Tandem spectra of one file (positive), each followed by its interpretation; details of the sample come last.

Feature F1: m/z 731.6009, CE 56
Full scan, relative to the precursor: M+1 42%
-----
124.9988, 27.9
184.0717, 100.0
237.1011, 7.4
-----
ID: The ion is C41H84N2O6P+. Class: Sphingolipids. (p = 1.00). Eluted at 11.8 min.
Fragment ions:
m/z 184.0717 C5H15NO4P+
m/z 124.9988 C2H6O4P+

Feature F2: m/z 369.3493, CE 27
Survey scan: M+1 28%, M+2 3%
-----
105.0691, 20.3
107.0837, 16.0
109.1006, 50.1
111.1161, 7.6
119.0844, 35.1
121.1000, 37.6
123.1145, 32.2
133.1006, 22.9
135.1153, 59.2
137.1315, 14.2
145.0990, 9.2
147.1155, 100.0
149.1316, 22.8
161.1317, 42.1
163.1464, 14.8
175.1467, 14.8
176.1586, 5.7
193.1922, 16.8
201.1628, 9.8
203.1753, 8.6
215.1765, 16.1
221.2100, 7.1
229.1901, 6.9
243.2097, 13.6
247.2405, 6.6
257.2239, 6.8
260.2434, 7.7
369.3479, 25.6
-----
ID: The ion is C27H45+. Class: Steroids and steroid derivatives. (p = 1.00). Eluted at 11.9 min.
Fragment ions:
m/z 369.3479 C27H45+ (precursor)
m/z 257.2239 C19H29+
m/z 247.2405 C18H31+
m/z 243.2097 C18H27+
m/z 201.1628 C15H21+
m/z 175.1467 C13H19+
m/z 163.1464 C12H19+
m/z 161.1317 C12H17+
m/z 149.1316 C11H17+
m/z 147.1155 C11H15+
m/z 137.1315 C10H17+
m/z 135.1153 C10H15+
m/z 133.1006 C10H13+
m/z 121.1000 C9H13+
m/z 119.0844 C9H11+
m/z 111.1161 C8H15+
m/z 109.1006 C8H13+
m/z 105.0691 C8H9+

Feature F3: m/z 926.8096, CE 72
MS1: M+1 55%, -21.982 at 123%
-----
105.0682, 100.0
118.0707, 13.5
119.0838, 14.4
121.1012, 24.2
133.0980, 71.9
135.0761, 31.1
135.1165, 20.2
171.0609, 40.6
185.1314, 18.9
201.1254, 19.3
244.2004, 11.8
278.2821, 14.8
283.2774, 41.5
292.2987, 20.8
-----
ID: The ion is C59H108NO6+. Class: Glycerolipids. (p = 1.00). Eluted at 11.9 min.
Fragment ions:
m/z 292.2987 C20H38N+
m/z 278.2821 C19H36N+
m/z 201.1254 C14H17O+
m/z 185.1314 C14H17+
m/z 135.1165 C10H15+
m/z 121.1012 C9H13+
m/z 119.0838 C9H11+
m/z 105.0682 C8H9+

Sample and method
Species: Homo sapiens
MS platform: Agilent 6550 QTOF
Method: RPLC positive mode
Material: follicular fluid
Sample: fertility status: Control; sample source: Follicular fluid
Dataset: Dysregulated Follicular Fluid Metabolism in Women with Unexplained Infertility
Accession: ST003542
